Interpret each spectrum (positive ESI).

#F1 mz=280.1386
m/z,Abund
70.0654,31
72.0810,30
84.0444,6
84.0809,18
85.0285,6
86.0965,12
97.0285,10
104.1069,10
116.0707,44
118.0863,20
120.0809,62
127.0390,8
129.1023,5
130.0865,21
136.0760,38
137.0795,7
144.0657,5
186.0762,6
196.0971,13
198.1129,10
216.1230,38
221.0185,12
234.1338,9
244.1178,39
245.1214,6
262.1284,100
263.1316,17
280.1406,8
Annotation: Ion C11H22NO7+, likely [M+H]+ of C11H21NO7; structure open. Confidence 0.97. It comes off at 32 s.
Fragment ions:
  70.0654: C4H8N+
  72.0810: C4H10N+
  84.0444: C4H6NO+
  84.0809: C5H10N+
  85.0285: C4H5O2+
  86.0965: C5H12N+
  97.0285: C5H5O2+
  104.1069: C5H14NO+
  116.0707: C5H10NO2+
  118.0863: C5H12NO2+
  120.0809: C8H10N+
  127.0390: C6H7O3+
  130.0865: C6H12NO2+
  136.0760: C8H10NO+
  144.0657: C6H10NO3+
  186.0762: C8H12NO4+ loss of C3H10O3
  196.0971: C10H14NO3+ loss of CH8O4
  198.1129: C10H16NO3+ loss of CH6O4
  216.1230: C10H18NO4+ loss of CH2O2 + H2O
  234.1338: C10H20NO5+ loss of CH2O2
  244.1178: C11H18NO5+ loss of 2 H2O
  262.1284: C11H20NO6+ loss of H2O
  280.1406: C11H22NO7+ (precursor)
Chance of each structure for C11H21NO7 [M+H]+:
  CC(C)C(NCC(=O)C(O)C(O)C(O)CO)C(=O)O: 13%
  CC(C)C(N)C(=O)OCC(=O)C(O)C(O)C(O)CO: 7%
  N-(1-Deoxy-1-fructosyl)valine, CC(C)C(NCC1(O)OC(CO)C(O)C1O)C(=O)O: 5%
  N-(1-deoxy-fructopyranos-1-yl)-valine betaine, CC(C)C(NCC1(O)OCC(O)C(O)C1O)C(=O)O: 3%
  CC(C)C(N)C(=O)OCC1(O)OC(CO)C(O)C1O: 3%
  not listed: 69%

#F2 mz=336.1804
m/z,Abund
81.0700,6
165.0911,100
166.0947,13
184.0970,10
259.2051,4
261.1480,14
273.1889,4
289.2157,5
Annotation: Composition C18H26NO5+; not identified further. Confidence 1.00. It comes off at 208 s.
Fragment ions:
  81.0700: C6H9+
  165.0911: C10H13O2+
  184.0970: C9H14NO3+
  261.1480: C16H21O3+ loss of C2H5NO2

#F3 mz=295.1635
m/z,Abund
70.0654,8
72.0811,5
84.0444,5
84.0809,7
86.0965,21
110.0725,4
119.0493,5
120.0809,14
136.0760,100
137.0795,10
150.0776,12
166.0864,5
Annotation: [M+H]+ of C15H22N2O4: H-Tyr-Ile-OH, CCC(C)C(NC(=O)C(N)Cc1ccc(O)cc1)C(=O)O, or an isomer much like it. Class: Carboxylic acids and derivatives. Confidence 0.91. It comes off at 104 s.
Fragment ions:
  70.0654: C4H8N+
  72.0811: C4H10N+
  84.0444: C4H6NO+
  84.0809: C5H10N+
  86.0965: C5H12N+
  119.0493: C8H7O+
  120.0809: C8H10N+
  136.0760: C8H10NO+
  150.0776: C8H10N2O+•
  166.0864: C9H12NO2+
Chance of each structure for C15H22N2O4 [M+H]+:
  H-Tyr-Ile-OH, CCC(C)C(NC(=O)C(N)Cc1ccc(O)cc1)C(=O)O: 16%
  H-Tyr-Leu-OH, CC(C)CC(NC(=O)C(N)Cc1ccc(O)cc1)C(=O)O: 9%
  not listed: 75%

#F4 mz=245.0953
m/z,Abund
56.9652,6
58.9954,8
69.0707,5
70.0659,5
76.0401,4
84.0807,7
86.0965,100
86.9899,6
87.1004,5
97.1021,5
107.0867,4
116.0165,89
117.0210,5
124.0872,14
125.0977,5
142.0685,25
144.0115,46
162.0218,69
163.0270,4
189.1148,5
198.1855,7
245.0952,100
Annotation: Tentative composition C10H17N2O3S+. Class: Carboxylic acids and derivatives. Confidence 0.65. It comes off at 163 s.
Fragment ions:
  58.9954: C2H3S+
  69.0707: C5H9+
  70.0659: C4H8N+
  76.0401: C2H6NO2+
  84.0807: C5H10N+
  86.0965: C5H12N+
  86.9899: C3H3OS+
  97.1021: C7H13+
  107.0867: C8H11+
  116.0165: C4H6NOS+
  142.0685: C7H12NS+
  144.0115: C5H6NO2S+
  162.0218: C5H8NO3S+ loss of C5H9N
  245.0952: C10H17N2O3S+ (precursor)
Chance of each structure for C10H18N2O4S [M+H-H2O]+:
  CCCCC(=O)NC(CS)C(=O)NCC(=O)O (in silico): 12%
  not listed: 88%

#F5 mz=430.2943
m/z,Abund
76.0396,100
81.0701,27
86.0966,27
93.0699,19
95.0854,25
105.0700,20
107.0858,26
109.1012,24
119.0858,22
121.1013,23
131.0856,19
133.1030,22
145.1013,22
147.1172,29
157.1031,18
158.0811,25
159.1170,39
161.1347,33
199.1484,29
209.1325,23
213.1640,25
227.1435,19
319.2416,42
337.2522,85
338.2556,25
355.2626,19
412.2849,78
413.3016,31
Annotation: Composition C26H40NO4+; not identified further. Class: Steroids and steroid derivatives. Confidence 1.00. It comes off at 210 s.
Fragment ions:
  76.0396: C2H6NO2+
  81.0701: C6H9+
  86.0966: C5H12N+
  93.0699: C7H9+
  95.0854: C7H11+
  105.0700: C8H9+
  107.0858: C8H11+
  109.1012: C8H13+
  119.0858: C9H11+
  121.1013: C9H13+
  131.0856: C10H11+
  145.1013: C11H13+
  147.1172: C11H15+
  158.0811: C7H12NO3+
  159.1170: C12H15+
  199.1484: C15H19+
  209.1325: C16H17+
  213.1640: C16H21+
  227.1435: C16H19O+
  319.2416: C24H31+
  337.2522: C24H33O+ loss of C2H7NO3
  355.2626: C24H35O2+ loss of C2H5NO2
  412.2849: C26H38NO3+ loss of H2O

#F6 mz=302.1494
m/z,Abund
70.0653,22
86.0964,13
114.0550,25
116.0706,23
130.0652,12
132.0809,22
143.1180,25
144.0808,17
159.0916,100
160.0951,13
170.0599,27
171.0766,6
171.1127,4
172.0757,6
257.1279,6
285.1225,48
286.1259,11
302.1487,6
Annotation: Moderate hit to trp-pro, NC(Cc1c[nH]c2ccccc12)C(=O)N1CCCC1C(=O)O; C16H19N3O3 as [M+H]+. The formula is firmer than the structure. Belongs to Organic acids and derivatives > Carboxylic acids and derivatives. It comes off at 130 s.
Fragment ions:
  132.0809: C9H10N+
  144.0808: C10H10N+
  159.0916: C10H11N2+
  170.0599: C11H8NO+
  257.1279: C15H17N2O2+ loss of CH3NO
  285.1225: C16H17N2O3+ loss of NH3
  302.1487: C16H20N3O3+ (precursor)

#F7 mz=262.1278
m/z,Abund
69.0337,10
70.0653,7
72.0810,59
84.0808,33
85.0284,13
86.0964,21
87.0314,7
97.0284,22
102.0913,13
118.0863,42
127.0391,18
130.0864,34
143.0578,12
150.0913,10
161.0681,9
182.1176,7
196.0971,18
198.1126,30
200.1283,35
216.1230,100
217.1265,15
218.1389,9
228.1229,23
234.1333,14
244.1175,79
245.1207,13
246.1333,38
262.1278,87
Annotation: Composition C11H20NO6+; not identified further. Class: Carboxylic acids and derivatives. Confidence 0.99. It comes off at 24 s.
Fragment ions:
  69.0337: C4H5O+
  70.0653: C4H8N+
  72.0810: C4H10N+
  84.0808: C5H10N+
  85.0284: C4H5O2+
  86.0964: C5H12N+
  97.0284: C5H5O2+
  102.0913: C5H12NO+
  118.0863: C5H12NO2+
  127.0391: C6H7O3+
  130.0864: C6H12NO2+
  150.0913: C9H12NO+
  182.1176: C10H16NO2+ loss of CH4O4
  196.0971: C10H14NO3+ loss of CH6O3
  198.1126: C10H16NO3+ loss of CH2O2 + H2O
  200.1283: C10H18NO3+ loss of CH2O3
  216.1230: C10H18NO4+ loss of CH2O2
  218.1389: C10H20NO4+ loss of CO2
  234.1333: C10H20NO5+ loss of CO
  244.1175: C11H18NO5+ loss of H2O
  262.1278: C11H20NO6+ (precursor)

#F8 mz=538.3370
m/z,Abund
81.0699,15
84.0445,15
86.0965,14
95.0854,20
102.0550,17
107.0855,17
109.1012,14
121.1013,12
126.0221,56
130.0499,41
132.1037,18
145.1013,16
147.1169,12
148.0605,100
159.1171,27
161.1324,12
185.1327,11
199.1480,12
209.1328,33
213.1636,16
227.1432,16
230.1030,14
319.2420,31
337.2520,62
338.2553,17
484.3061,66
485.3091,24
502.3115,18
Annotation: [M+H]+ of C29H47NO8. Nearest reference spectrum Glu-CA, C1(O)CC2CC(O)CCC2(C)C2CC(O)C3(C)C(C(C)CCC(=O)NC(CCC(=O)O)C(=O)O)CCC3C12; the fit is partial, so an isomer is as likely. The isomer Glu-aMCA (CC(CCC(=O)NC(CCC(=O)O)C(=O)O)C1CCC2C3C(O)C(O)C4CC(O)CCC4(C)C3CCC12C) fits about as well. It comes off at 233 s.
Fragment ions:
  81.0699: C6H9+
  84.0445: C4H6NO+
  95.0854: C7H11+
  102.0550: C4H8NO2+
  107.0855: C8H11+
  109.1012: C8H13+
  121.1013: C9H13+
  130.0499: C5H8NO3+
  145.1013: C11H13+
  147.1169: C11H15+
  148.0605: C5H10NO4+
  159.1171: C12H15+
  185.1327: C14H17+
  199.1480: C15H19+
  209.1328: C16H17+
  213.1636: C16H21+
  227.1432: C16H19O+
  230.1030: C10H16NO5+
  484.3061: C29H42NO5+ loss of 3 H2O

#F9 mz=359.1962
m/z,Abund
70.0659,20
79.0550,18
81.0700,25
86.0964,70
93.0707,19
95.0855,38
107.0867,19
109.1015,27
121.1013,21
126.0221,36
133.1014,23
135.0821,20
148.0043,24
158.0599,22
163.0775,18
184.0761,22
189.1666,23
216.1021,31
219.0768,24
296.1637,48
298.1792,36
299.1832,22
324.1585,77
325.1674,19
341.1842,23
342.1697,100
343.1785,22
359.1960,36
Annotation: Composition C20H27N2O4+; not identified further. Confidence 0.98. It comes off at 184 s.
Fragment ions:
  70.0659: C4H8N+
  79.0550: C6H7+
  81.0700: C6H9+
  86.0964: C5H12N+
  93.0707: C7H9+
  95.0855: C7H11+
  107.0867: C8H11+
  109.1015: C8H13+
  121.1013: C9H13+
  133.1014: C10H13+
  158.0599: C10H8NO+
  184.0761: C12H10NO+
  216.1021: C13H14NO2+
  219.0768: C11H11N2O3+
  296.1637: C19H22NO2+ loss of CH5NO2
  298.1792: C19H24NO2+ loss of CH3NO2
  324.1585: C20H22NO3+ loss of H2O + NH3
  325.1674: C20H23NO3+•
  341.1842: C20H25N2O3+ loss of H2O
  342.1697: C20H24NO4+ loss of NH3
  343.1785: C20H25NO4+•
  359.1960: C20H27N2O4+ (precursor)

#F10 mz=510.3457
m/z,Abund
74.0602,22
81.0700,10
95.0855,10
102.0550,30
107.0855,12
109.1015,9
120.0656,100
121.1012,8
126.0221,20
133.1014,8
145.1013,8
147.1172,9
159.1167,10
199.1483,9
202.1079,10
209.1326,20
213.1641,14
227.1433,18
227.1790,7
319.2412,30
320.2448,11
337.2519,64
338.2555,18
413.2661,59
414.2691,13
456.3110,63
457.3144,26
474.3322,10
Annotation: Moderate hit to Thr-CA, CC(O)C(NC(=O)CCC(C)C1CCC2C3C(O)CC4CC(O)CCC4(C)C3CC(O)C12C)C(=O)O; C28H47NO7 as [M+H]+. The formula is firmer than the structure. The spectrum does not separate it from Thr-bMCA (CC(O)C(NC(=O)CCC(C)C1CCC2C3C(O)C(O)C4CC(O)CCC4(C)C3CCC12C)C(=O)O). It comes off at 234 s.
Fragment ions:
  95.0855: C7H11+
  102.0550: C4H8NO2+
  107.0855: C8H11+
  120.0656: C4H10NO3+
  121.1012: C9H13+
  133.1014: C10H13+
  145.1013: C11H13+
  147.1172: C11H15+
  159.1167: C12H15+
  199.1483: C15H19+
  202.1079: C9H16NO4+
  209.1326: C16H17+
  213.1641: C16H21+
  227.1433: C16H19O+
  227.1790: C17H23+
  456.3110: C28H42NO4+ loss of 3 H2O

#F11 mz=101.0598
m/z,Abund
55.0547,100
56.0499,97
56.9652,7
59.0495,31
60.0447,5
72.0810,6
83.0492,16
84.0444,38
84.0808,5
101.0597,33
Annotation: Ion C5H9O2+, likely [M+H]+ of C5H8O2; structure open. Confidence 0.98. It comes off at 20 s.
Fragment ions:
  55.0547: C4H7+ loss of CH2O2
  59.0495: C3H7O+ loss of C2H2O
  83.0492: C5H7O+ loss of H2O
  101.0597: C5H9O2+ (precursor)
Chance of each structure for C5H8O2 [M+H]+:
  5-valerolactone, O=C1CCCCO1: 49%
  4-pentenoic acid, C=CCCC(=O)O: 5%
  Gamma-Valerolactone, CC1CCC(=O)O1: 5%
  Glutaraldehyde, O=CCCCC=O: 3%
  not listed: 38%

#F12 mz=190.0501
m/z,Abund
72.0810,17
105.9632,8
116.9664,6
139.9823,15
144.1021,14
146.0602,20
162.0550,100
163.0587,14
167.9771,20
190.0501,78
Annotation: Ion C10H8NO3+, likely [M+H]+ of C10H7NO3; structure open. Confidence 0.94. It comes off at 94 s.
Fragment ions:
  146.0602: C9H8NO+ loss of CO2
  162.0550: C9H8NO2+ loss of CO
  190.0501: C10H8NO3+ (precursor)
Chance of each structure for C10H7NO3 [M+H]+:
  Kynurenic acid, O=C(O)c1cc(=O)c2ccccc2[nH]1: 40%
  8-hydroxy-2-quinolinecarboxylic acid, O=C(O)c1ccc2cccc(O)c2n1: 8%
  not listed: 52%

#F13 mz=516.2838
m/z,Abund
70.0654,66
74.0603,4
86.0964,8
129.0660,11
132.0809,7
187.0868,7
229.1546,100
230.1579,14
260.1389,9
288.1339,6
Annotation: Ion C26H38N5O6+, likely [M+H]+ of C26H37N5O6; structure open. Confidence 0.97. It comes off at 173 s.
Fragment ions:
  70.0654: C4H8N+
  74.0603: C3H8NO+
  86.0964: C5H12N+
  129.0660: C5H9N2O2+
  132.0809: C9H10N+
  187.0868: C11H11N2O+
  229.1546: C11H21N2O3+
  260.1389: C14H18N3O2+
  288.1339: C15H18N3O3+
Chance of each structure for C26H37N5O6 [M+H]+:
  CCC(C)C(NC(=O)C1CCCN1C(=O)C(Cc1c[nH]c2ccccc12)NC(=O)C(N)C(C)O)C(=O)O (in silico): 9%
  CC(C)CC(NC(=O)C1CCCN1C(=O)C(Cc1c[nH]c2ccccc12)NC(=O)C(N)C(C)O)C(=O)O (in silico): 4%
  not listed: 87%

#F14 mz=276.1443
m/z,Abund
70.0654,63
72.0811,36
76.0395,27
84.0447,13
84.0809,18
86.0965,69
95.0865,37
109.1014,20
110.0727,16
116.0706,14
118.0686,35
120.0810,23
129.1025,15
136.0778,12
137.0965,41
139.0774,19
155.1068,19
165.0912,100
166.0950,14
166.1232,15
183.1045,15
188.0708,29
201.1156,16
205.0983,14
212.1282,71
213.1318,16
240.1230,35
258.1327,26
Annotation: Ion C12H22NO6+, likely [M+H]+ of C12H21NO6; structure open. Class: Carboxylic acids and derivatives. Confidence 0.88. It comes off at 108 s.
Fragment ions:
  70.0654: C4H8N+
  72.0811: C4H10N+
  76.0395: C2H6NO2+
  84.0447: C4H6NO+
  84.0809: C5H10N+
  86.0965: C5H12N+
  95.0865: C7H11+
  109.1014: C8H13+
  116.0706: C5H10NO2+
  120.0810: C8H10N+
  137.0965: C9H13O+
  155.1068: C9H15O2+
  165.0912: C10H13O2+
  166.1232: C10H16NO+
  188.0708: C11H10NO2+ loss of CH12O4
  212.1282: C11H18NO3+ loss of CH2O2 + H2O
  240.1230: C12H18NO4+ loss of 2 H2O
  258.1327: C12H20NO5+ loss of H2O

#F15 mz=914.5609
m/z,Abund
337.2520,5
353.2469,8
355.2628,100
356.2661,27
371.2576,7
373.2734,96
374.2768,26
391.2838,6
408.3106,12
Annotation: Not annotated. It comes off at 230 s.

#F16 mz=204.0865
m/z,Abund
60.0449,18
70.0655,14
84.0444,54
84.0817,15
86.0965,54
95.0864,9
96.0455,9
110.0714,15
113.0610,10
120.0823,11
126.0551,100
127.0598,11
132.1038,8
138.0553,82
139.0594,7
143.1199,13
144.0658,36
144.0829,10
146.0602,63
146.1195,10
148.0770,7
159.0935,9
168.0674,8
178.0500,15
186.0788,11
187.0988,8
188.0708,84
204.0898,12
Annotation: Composition C8H14NO5+; not identified further. Confidence 0.91. It comes off at 107 s.
Fragment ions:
  60.0449: C2H6NO+
  70.0655: C4H8N+
  84.0444: C4H6NO+
  84.0817: C5H10N+
  86.0965: C5H12N+
  95.0864: C7H11+
  96.0455: C5H6NO+
  126.0551: C6H8NO2+ loss of C2H6O3
  138.0553: C7H8NO2+ loss of CH6O3
  144.0658: C6H10NO3+ loss of C2H4O2

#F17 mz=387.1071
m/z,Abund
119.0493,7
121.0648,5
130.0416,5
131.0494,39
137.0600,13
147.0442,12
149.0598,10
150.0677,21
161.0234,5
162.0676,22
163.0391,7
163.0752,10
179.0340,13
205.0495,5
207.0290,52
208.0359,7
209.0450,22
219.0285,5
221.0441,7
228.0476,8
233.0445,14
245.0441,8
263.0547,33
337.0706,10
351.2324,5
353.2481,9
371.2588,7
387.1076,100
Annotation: [M+H]+ of C20H18O8: Cleomiscosin A, COc1cc(C2Oc3c(OC)cc4ccc(=O)oc4c3OC2CO)ccc1O, or an isomer much like it. Class: Coumarinolignans. Confidence 0.91. It comes off at 202 s.
Fragment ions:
  119.0493: C8H7O+
  121.0648: C8H9O+
  131.0494: C9H7O+
  137.0600: C8H9O2+
  147.0442: C9H7O2+
  149.0598: C9H9O2+
  150.0677: C9H10O2+•
  161.0234: C9H5O3+
  162.0676: C10H10O2+•
  163.0391: C9H7O3+
  163.0752: C10H11O2+
  179.0340: C9H7O4+
  205.0495: C11H9O4+
  207.0290: C10H7O5+
  208.0359: C10H8O5+•
  209.0450: C10H9O5+
  219.0285: C11H7O5+
  221.0441: C11H9O5+
  233.0445: C12H9O5+
  245.0441: C13H9O5+
  263.0547: C13H11O6+
  337.0706: C19H13O6+ loss of CH6O2
  387.1076: C20H19O8+ (precursor)
Chance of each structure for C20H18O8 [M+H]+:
  Cleomiscosin B, COc1cc(C2Oc3c(c(OC)cc4ccc(=O)oc34)OC2CO)ccc1O: 13%
  Cleomiscosin A, COc1cc(C2Oc3c(OC)cc4ccc(=O)oc4c3OC2CO)ccc1O: 12%
  not listed: 75%

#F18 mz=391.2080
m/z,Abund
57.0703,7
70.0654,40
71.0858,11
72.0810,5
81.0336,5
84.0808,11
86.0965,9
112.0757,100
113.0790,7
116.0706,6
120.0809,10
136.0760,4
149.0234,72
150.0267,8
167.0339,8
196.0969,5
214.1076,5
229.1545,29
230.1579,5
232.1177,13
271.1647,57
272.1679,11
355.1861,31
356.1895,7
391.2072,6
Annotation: Ion C17H31N2O8+, likely [M+H]+ of C17H30N2O8; structure open. Class: Carboxylic acids and derivatives. Confidence 0.92. It comes off at 128 s.
Fragment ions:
  57.0703: C4H9+
  70.0654: C4H8N+
  71.0858: C5H11+
  72.0810: C4H10N+
  81.0336: C5H5O+
  84.0808: C5H10N+
  86.0965: C5H12N+
  112.0757: C6H10NO+
  116.0706: C5H10NO2+
  120.0809: C8H10N+
  136.0760: C8H10NO+
  149.0234: C8H5O3+
  167.0339: C8H7O4+
  196.0969: C10H14NO3+
  214.1076: C10H16NO4+
  229.1545: C11H21N2O3+
  232.1177: C10H18NO5+
  271.1647: C13H23N2O4+
  355.1861: C17H27N2O6+ loss of 2 H2O
  391.2072: C17H31N2O8+ (precursor)

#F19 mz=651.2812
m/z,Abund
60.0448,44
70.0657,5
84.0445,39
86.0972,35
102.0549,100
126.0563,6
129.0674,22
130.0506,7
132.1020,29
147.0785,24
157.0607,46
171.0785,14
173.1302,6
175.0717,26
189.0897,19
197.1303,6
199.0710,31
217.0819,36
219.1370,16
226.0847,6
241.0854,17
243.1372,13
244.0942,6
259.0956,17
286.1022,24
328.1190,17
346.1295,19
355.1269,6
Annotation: Ion C25H43N6O14+, likely [M+H]+ of C25H42N6O14; structure open. Confidence 0.92. It comes off at 87 s.
Fragment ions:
  60.0448: C2H6NO+
  70.0657: C4H8N+
  84.0445: C4H6NO+
  86.0972: C5H12N+
  102.0549: C4H8NO2+
  130.0506: C5H8NO3+
  132.1020: C6H14NO2+
  147.0785: C8H9N3+•
  157.0607: C6H9N2O3+
  171.0785: C10H9N3+•
  199.0710: C8H11N2O4+
  219.1370: C14H19O2+
  241.0854: C15H13O3+
  243.1372: C16H19O2+

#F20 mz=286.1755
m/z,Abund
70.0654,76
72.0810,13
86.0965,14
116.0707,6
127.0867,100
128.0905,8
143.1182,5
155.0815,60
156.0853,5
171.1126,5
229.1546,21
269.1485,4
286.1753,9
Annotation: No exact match. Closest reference: diprotin A, CCC(C)C(N)C(=O)N1CCCC1C(=O)NC(C(=O)O)C(C)CC ([M+H]+ 342.2387), shifted by -56.0626 (-C4H8). Formula C13H23N3O4, [M+H]+. The formula is firmer than the structure. It comes off at 69 s.
Fragment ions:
  70.0654: C4H8N+
  72.0810: C4H10N+
  86.0965: C5H12N+
  116.0707: C5H10NO2+
  127.0867: C6H11N2O+
  155.0815: C7H11N2O2+
  229.1546: C11H21N2O3+ loss of C2H3NO
  286.1753: C13H24N3O4+ (precursor)

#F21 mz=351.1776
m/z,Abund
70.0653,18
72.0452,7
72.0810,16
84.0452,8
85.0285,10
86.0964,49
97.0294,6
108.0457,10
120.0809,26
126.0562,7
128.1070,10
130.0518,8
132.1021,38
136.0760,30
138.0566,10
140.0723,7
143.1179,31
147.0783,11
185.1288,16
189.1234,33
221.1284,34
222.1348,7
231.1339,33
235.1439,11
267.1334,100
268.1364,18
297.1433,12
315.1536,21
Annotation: Ion C14H27N2O8+, likely [M+H]+ of C14H26N2O8; structure open. Class: Carboxylic acids and derivatives. Confidence 0.94. It comes off at 45 s.
Fragment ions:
  70.0653: C4H8N+
  72.0452: C3H6NO+
  72.0810: C4H10N+
  84.0452: C4H6NO+
  85.0285: C4H5O2+
  86.0964: C5H12N+
  97.0294: C5H5O2+
  120.0809: C8H10N+
  128.1070: C7H14NO+
  132.1021: C6H14NO2+
  136.0760: C8H10NO+
  143.1179: C7H15N2O+
  185.1288: C9H17N2O2+
  189.1234: C8H17N2O3+
  221.1284: C12H17N2O2+
  222.1348: C9H20NO5+
  231.1339: C10H19N2O4+
  235.1439: C13H19N2O2+
  267.1334: C13H19N2O4+ loss of CH8O4
  297.1433: C14H21N2O5+ loss of 3 H2O
  315.1536: C14H23N2O6+ loss of 2 H2O

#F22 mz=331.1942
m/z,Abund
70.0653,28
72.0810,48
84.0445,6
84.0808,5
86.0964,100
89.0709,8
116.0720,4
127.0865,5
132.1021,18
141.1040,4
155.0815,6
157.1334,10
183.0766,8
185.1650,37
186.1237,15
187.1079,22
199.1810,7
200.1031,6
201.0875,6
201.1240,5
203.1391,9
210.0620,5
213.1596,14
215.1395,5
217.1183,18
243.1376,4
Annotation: Ion C14H27N4O5+, likely [M+H]+ of C14H26N4O5; structure open. Confidence 0.96. It comes off at 55 s.
Fragment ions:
  70.0653: C4H8N+
  72.0810: C4H10N+
  84.0445: C4H6NO+
  84.0808: C5H10N+
  86.0964: C5H12N+
  89.0709: C3H9N2O+
  127.0865: C6H11N2O+
  132.1021: C6H14NO2+
  155.0815: C7H11N2O2+
  157.1334: C8H17N2O+
  183.0766: C8H11N2O3+
  185.1650: C10H21N2O+
  186.1237: C8H16N3O2+
  187.1079: C8H15N2O3+
  199.1810: C11H23N2O+
  200.1031: C8H14N3O3+
  201.0875: C8H13N2O4+
  201.1240: C9H17N2O3+
  203.1391: C9H19N2O3+
  213.1596: C11H21N2O2+
  215.1395: C10H19N2O3+
  217.1183: C9H17N2O4+

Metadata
Organism: Mus musculus
MS platform: Q-Exactive
Preparation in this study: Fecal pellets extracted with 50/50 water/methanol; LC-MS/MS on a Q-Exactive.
Latitude and longitude as deposited: 32.84 N, 117.26 W
Genotype: LDLR knockout
Material: feces
Treatment: room air control
Time: collection 10
Extract: 50/50 water/methanol
Medium: high-fat diet
Dose: 6 weeks
Setting: On counter
Cage: 7
Data set: Mouse Fecal Metabolites
Tags: Mouse, Fecal, Feces
Repository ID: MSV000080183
